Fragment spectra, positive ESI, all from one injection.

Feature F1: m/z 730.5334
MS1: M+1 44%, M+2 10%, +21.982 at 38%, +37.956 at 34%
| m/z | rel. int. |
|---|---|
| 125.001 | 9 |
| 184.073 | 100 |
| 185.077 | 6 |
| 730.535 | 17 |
Ion formula C40H77NO8P+; adduct and structure open. Likely class: Glycerophospholipids. (p = 1.00). Elutes at 940 s. CE 15.
Assigned peaks: 125.001 C2H6O4P+ | 184.073 C5H15NO4P+ | 730.535 precursor

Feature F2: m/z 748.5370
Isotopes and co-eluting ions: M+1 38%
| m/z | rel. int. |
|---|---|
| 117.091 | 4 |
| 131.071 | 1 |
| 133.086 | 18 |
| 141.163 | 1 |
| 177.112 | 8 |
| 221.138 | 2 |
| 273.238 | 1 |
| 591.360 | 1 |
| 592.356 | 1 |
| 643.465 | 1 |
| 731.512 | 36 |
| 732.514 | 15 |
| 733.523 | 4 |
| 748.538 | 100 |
Ion formula C36H78NO14+; adduct and structure open. Likely class: Organooxygen compounds. (p = 0.98). Elutes at 754 s. CE 15.
Assigned peaks: 117.091 C6H13O2+ | 133.086 C6H13O3+ | 177.112 C8H17O4+ | 221.138 C10H21O5+ | 592.356 C25H54NO14+ loss of C11H24 | 731.512 C36H75O14+ loss of NH3 | 748.538 precursor

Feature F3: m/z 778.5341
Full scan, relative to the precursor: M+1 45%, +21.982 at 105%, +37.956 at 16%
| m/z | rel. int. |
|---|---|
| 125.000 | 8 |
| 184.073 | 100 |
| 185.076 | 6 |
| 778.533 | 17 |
Likely formula C44H76NO8P ([M+H]+, ion C44H77NO8P+). Likely class: Glycerophospholipids. (p = 0.96). Elutes at 832 s. CE 15.
Assigned peaks: 125.000 C2H6O4P+ | 184.073 C5H15NO4P+ | 778.533 precursor

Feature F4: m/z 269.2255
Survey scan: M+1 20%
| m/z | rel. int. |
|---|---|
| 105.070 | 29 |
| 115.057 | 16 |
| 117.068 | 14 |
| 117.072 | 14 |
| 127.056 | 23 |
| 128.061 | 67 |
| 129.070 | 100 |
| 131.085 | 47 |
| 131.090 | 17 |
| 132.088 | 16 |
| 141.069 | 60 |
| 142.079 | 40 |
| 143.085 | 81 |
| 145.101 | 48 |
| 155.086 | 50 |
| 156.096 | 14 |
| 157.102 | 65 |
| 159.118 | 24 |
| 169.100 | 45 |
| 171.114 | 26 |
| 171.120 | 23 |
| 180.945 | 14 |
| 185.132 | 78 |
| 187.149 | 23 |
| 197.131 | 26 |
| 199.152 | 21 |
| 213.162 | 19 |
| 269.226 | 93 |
Ion formula C20H29+; adduct and structure open. (p = 0.94). Elutes at 795 s. CE 15.
Assigned peaks: 105.070 C8H9+ loss of C12H20 | 128.061 C10H8+• | 129.070 C10H9+ loss of C10H20 | 131.085 C10H11+ loss of C10H18 | 141.069 C11H9+ loss of C9H20 | 142.079 C11H10+• | 143.085 C11H11+ loss of C9H18 | 145.101 C11H13+ loss of C9H16 | 155.086 C12H11+ loss of C8H18 | 157.102 C12H13+ loss of C8H16 | 159.118 C12H15+ loss of C8H14 | 169.100 C13H13+ loss of C7H16 | 185.132 C14H17+ loss of C6H12 | 187.149 C14H19+ loss of C6H10 | 269.226 precursor

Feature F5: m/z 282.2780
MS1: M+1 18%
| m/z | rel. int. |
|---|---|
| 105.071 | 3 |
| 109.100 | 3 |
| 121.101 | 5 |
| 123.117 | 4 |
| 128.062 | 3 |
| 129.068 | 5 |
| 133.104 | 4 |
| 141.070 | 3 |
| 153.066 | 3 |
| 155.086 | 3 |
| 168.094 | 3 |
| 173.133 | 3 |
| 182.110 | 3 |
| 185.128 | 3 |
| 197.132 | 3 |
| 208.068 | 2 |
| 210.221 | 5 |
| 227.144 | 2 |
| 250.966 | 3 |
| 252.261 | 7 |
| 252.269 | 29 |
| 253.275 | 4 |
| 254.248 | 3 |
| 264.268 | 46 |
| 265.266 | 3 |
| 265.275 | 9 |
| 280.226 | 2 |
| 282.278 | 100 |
Ion formula C18H36NO+; adduct and structure open. (p = 0.99). Elutes at 727 s. CE 15.
Assigned peaks: 121.101 C9H13+ loss of C9H23NO | 123.117 C9H15+ loss of C9H21NO | 210.221 C14H28N+ loss of C4H8O | 252.269 C17H34N+ loss of CH2O | 254.248 C16H32NO+ loss of C2H4 | 264.268 C18H34N+ loss of H2O | 282.278 precursor

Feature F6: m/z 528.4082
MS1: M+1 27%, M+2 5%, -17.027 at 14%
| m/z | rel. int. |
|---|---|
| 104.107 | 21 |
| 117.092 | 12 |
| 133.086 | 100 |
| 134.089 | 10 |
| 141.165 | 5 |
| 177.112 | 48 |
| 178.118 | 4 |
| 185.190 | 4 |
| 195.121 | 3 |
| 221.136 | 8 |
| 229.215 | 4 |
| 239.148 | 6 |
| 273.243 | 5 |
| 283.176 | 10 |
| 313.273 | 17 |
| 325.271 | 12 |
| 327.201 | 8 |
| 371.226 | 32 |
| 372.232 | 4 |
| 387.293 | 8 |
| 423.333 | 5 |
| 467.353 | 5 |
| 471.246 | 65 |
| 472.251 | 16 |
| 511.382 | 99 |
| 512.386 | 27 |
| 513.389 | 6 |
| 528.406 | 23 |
Ion formula C26H58NO9+; adduct and structure open. Likely class: Organooxygen compounds. (p = 1.00). Elutes at 761 s. CE 15.
Assigned peaks: 117.092 C6H13O2+ | 133.086 C6H13O3+ | 141.165 C10H21+ | 177.112 C8H17O4+ | 239.148 C10H23O6+ | 273.243 C16H33O3+ | 283.176 C12H27O7+ | 327.201 C14H31O8+ | 371.226 C16H35O9+ loss of C10H23N | 423.333 C22H47O7+ loss of C4H11NO2 | 511.382 C26H55O9+ loss of NH3 | 528.406 precursor

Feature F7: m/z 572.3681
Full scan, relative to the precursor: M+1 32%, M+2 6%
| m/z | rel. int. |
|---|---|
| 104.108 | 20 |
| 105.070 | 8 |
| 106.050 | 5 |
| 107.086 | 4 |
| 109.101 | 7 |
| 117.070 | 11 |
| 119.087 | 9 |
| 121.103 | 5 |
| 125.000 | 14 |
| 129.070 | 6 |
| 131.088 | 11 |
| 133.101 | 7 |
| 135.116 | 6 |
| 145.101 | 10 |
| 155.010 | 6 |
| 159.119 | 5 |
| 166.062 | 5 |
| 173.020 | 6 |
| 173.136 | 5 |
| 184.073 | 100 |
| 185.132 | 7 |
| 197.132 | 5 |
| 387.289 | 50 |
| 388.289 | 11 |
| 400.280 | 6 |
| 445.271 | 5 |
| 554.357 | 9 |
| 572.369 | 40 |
[M+H]+ of LPC 22:4, C30H54NO7P (rule-based lipid annotation). Double-bond position and branching are not determined. Elutes at 783 s. CE 15.
Assigned peaks: 105.070 C8H9+ | 106.050 C3H8NO3+ | 107.086 C8H11+ | 109.101 C8H13+ | 117.070 C9H9+ | 125.000 C2H6O4P+ | 129.070 C10H9+ | 133.101 C10H13+ | 135.116 C10H15+ | 145.101 C11H13+ | 155.010 C3H8O5P+ | 166.062 C5H13NO3P+ | 184.073 C5H15NO4P+ | 185.132 C14H17+ | 197.132 C15H17+ | 387.289 C25H39O3+ loss of C5H16NO4P | 445.271 C23H42O6P+ loss of C7H13NO | 572.369 precursor

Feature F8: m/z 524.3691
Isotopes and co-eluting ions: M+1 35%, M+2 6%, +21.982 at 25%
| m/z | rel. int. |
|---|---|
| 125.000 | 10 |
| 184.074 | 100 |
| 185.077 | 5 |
Ion formula C26H55NO7P+; adduct and structure open. Likely class: Glycerophospholipids. (p = 1.00). Elutes at 803 s. CE 15.
Assigned peaks: 125.000 C2H6O4P+ | 184.074 C5H15NO4P+

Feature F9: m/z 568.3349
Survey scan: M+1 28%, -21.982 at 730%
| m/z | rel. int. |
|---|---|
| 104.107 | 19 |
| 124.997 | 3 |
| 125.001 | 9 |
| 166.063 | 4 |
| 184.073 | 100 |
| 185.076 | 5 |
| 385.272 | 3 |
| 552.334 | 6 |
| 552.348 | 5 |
Ion formula C28H52NNaO7P+; adduct and structure open. Likely class: Glycerophospholipids. This ion alone may not settle the call. (p = 0.98). Elutes at 771 s. CE 15.
Assigned peaks: 104.107 C5H14NO+

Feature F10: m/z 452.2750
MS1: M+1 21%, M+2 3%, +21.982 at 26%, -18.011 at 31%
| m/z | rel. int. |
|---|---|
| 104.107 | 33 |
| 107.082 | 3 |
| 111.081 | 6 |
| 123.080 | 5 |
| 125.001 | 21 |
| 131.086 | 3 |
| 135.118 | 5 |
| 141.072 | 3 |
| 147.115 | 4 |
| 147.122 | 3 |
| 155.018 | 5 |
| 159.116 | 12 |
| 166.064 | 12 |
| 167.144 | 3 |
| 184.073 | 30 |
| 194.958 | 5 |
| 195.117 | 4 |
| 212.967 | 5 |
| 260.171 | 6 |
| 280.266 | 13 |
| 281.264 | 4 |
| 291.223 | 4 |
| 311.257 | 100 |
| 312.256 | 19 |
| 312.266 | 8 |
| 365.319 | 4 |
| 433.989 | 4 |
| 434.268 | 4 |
Ion formula C21H43NO7P+; adduct and structure open. Likely class: Glycerophospholipids. (p = 0.96). Elutes at 745 s. CE 15.
Assigned peaks: 104.107 C5H14NO+ | 111.081 C7H11O+ | 123.080 C8H11O+ | 125.001 C2H6O4P+ | 166.064 C5H13NO3P+ | 184.073 C5H15NO4P+ | 311.257 C19H35O3+ loss of C2H8NO4P

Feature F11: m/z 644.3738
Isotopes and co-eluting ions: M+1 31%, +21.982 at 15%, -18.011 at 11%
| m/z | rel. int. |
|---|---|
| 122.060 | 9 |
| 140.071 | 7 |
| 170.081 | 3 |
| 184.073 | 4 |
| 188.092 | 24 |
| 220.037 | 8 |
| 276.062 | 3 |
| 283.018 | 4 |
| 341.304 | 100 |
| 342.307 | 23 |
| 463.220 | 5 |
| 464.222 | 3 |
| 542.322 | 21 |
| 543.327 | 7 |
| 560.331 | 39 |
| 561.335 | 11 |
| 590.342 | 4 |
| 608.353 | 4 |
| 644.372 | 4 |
Likely formula C29H58NO12P ([M+H]+, ion C29H59NO12P+). Likely class: Glycerophospholipids. (p = 0.95). Elutes at 800 s. CE 15.
Structure candidates for C29H58NO12P [M+H]+, most likely first: CCCCCCCCCCCCCCCCCC(=O)OCC(O)COP(=O)(O)OCCNCC1(O)OCC(O)C(O)C1O: 0.32 | CCCCCCCCCCCCCCCCCC(=O)OC(CO)COP(=O)(O)OCCNCC1(O)OCC(O)C(O)C1O: 0.17 | something else: 0.51
Assigned peaks: 122.060 C7H8NO+ | 140.071 C7H10NO2+ | 184.073 C5H15NO4P+ | 188.092 C8H14NO4+ | 220.037 C7H11NO5P+ | 341.304 C21H41O3+ | 644.372 precursor

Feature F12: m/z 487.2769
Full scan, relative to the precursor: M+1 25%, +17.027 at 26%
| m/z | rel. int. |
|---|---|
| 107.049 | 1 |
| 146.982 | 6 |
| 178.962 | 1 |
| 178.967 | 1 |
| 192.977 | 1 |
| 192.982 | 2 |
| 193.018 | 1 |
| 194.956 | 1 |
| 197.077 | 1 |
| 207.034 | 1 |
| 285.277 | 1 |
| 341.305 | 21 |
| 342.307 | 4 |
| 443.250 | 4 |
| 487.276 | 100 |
No confident match or formula. Elutes at 814 s. CE 15.

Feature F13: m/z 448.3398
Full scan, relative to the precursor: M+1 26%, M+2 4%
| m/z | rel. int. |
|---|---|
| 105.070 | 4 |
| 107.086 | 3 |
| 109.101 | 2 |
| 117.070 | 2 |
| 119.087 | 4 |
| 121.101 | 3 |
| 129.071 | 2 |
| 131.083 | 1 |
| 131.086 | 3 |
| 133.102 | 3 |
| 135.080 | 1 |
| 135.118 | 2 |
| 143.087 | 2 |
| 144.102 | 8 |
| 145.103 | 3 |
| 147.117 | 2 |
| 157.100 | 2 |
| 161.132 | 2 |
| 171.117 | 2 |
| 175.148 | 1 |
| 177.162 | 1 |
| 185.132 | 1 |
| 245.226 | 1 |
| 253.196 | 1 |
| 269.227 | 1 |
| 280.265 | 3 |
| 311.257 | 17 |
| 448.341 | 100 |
Ion formula C27H46NO4+; adduct and structure open. (p = 1.00). Elutes at 743 s. CE 15.
Assigned peaks: 105.070 C8H9+ | 107.086 C8H11+ | 109.101 C8H13+ | 117.070 C9H9+ | 121.101 C9H13+ | 131.086 C10H11+ | 133.102 C10H13+ | 135.080 C9H11O+ | 143.087 C11H11+ | 144.102 C7H14NO2+ | 147.117 C11H15+ | 161.132 C12H17+ | 171.117 C13H15+ | 175.148 C13H19+ | 185.132 C14H17+ | 245.226 C18H29+ | 269.227 C20H29+ loss of C7H17NO4 | 280.265 C18H34NO+ loss of C9H12O3 | 311.257 C19H35O3+ loss of C8H11NO | 448.341 precursor

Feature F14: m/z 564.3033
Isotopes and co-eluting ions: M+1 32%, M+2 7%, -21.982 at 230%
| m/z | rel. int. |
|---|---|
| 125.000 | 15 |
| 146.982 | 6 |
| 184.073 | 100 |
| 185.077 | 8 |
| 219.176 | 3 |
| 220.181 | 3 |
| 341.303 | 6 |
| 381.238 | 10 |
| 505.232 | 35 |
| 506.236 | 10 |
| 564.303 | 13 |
Ion formula C28H48NNaO7P+; adduct and structure open. Likely class: Glycerophospholipids. (p = 0.94). Elutes at 732 s. CE 15.
Assigned peaks: 146.982 C2H5NaO4P+ | 341.303 C21H41O3+ | 505.232 C25H39NaO7P+ loss of C3H9N | 564.303 precursor

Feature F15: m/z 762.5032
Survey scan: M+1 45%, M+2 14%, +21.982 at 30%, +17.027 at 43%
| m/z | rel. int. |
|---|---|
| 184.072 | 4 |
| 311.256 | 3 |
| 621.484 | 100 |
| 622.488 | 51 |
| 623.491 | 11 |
[M+H]+ of PE 38:7, C43H72NO8P (rule-based lipid annotation). Only the total of carbons and double bonds is known. Elutes at 842 s. CE 15.

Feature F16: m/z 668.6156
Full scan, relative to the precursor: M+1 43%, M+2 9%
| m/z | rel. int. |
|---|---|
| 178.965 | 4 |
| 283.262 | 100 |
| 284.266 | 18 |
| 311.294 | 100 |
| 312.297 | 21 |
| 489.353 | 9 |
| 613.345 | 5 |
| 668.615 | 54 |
Best ion formula, uncertain: C41H82NO5+. Elutes at 822 s. CE 15.
Assigned peaks: 283.262 C18H35O2+ | 311.294 C20H39O2+ | 668.615 precursor

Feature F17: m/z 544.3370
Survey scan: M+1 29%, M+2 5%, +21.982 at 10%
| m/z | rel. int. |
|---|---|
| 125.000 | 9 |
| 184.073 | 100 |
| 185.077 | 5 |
Likely formula C28H50NO7P ([M+H]+, ion C28H51NO7P+). Likely class: Glycerophospholipids. (p = 0.97). Elutes at 749 s. CE 15.
Assigned peaks: 125.000 C2H6O4P+ | 184.073 C5H15NO4P+

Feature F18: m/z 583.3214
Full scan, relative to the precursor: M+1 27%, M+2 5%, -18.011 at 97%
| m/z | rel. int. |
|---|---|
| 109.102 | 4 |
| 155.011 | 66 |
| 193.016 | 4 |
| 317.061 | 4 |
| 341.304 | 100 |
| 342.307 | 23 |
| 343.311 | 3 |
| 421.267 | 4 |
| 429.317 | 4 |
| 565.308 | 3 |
Lipid LPI 18:0 (C27H53O12P, [M+H-H2O]+); chains and positions are not fixed. (p = 0.90). Elutes at 933 s. CE 15.
Assigned peaks: 155.011 C3H8O5P+ | 341.304 C21H41O3+

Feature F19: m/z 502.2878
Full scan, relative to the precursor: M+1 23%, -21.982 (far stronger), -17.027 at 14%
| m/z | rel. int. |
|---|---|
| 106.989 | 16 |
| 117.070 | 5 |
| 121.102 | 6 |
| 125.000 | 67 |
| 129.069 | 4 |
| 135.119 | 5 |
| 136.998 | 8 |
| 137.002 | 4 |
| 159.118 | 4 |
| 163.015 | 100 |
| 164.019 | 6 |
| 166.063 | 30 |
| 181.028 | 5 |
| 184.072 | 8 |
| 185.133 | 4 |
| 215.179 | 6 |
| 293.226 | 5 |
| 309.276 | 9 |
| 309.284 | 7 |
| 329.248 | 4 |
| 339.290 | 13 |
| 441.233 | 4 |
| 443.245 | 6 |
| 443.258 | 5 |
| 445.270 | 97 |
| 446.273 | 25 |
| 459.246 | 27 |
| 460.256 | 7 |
Lipid LPE 18:1 (C23H46NO7P, [M+Na]+); chains and positions are not fixed. This ion alone may not settle the call. (p = 0.92). Elutes at 780 s. CE 15.
Assigned peaks: 106.989 C2H4O3P+ | 117.070 C9H9+ | 121.102 C9H13+ | 136.998 CH7NaO4P+ | 185.133 C14H17+ | 215.179 C16H23+ | 293.226 C22H29+ | 309.276 C18H38NaO2+ loss of C5H8NO5P | 329.248 C22H33O2+ loss of CH13NNaO5P | 339.290 C21H39O3+ loss of C2H7NNaO4P | 443.258 C23H40O6P+ loss of H6NNaO

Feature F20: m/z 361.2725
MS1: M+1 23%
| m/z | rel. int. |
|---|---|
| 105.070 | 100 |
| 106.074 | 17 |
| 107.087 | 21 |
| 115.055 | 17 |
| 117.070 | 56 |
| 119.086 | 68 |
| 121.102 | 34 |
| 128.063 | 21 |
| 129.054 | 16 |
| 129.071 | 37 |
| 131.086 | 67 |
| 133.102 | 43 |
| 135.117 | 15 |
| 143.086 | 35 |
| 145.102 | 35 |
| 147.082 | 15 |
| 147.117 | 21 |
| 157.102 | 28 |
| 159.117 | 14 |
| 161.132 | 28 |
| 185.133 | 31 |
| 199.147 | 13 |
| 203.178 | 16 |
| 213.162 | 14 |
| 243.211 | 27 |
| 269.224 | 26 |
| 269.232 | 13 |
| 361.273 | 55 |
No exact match. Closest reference: [12-hydroxy-6-(hydroxymethyl)-10-methyl-2-(4-methylpent-3-enyl)dodeca-2,6,10-trienyl] acetate, CC(=O)OCC(=CCCC(=CCCC(C)=CCO)CO)CCC=C(C)C ([M+H-H2O]+ 347.2581), shifted by +14.0157 (+CH2). (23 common, 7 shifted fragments) Ion formula C23H37O3+. The link is tentative. Elutes at 789 s. CE 15.
Assigned peaks: 105.070 C8H9+ | 117.070 C9H9+ | 119.086 C9H11+ | 121.102 C9H13+ | 129.071 C10H9+ | 131.086 C10H11+ | 133.102 C10H13+ | 135.117 C10H15+ | 143.086 C11H11+ | 147.117 C11H15+ | 157.102 C12H13+ | 159.117 C12H15+ | 161.132 C12H17+ | 185.133 C14H17+ loss of C9H20O3 | 361.273 precursor

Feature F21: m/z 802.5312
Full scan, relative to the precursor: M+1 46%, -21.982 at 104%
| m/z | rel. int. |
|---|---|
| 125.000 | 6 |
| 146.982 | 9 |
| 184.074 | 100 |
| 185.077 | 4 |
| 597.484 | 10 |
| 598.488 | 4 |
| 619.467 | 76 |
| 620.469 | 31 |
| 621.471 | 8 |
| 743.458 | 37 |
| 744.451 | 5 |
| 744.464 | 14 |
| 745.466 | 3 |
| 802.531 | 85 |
Ion formula C44H78NNaO8P+; adduct and structure open. Likely class: Glycerophospholipids. (p = 0.94). Elutes at 899 s. CE 15.
Assigned peaks: 146.982 C2H5NaO4P+ | 802.531 precursor

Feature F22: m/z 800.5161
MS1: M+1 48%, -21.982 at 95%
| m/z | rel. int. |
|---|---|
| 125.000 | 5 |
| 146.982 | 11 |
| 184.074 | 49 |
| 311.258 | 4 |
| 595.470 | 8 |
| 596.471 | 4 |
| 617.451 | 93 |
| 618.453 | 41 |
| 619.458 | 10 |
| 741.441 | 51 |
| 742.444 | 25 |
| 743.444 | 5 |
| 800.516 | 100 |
Likely formula C44H76NO8P ([M+Na]+, ion C44H76NNaO8P+). Likely class: Glycerophospholipids. (p = 0.96). Elutes at 831 s. CE 15.
Assigned peaks: 146.982 C2H5NaO4P+ | 800.516 precursor

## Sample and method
Mass spectrometer: Waters SYNAPT G2-S
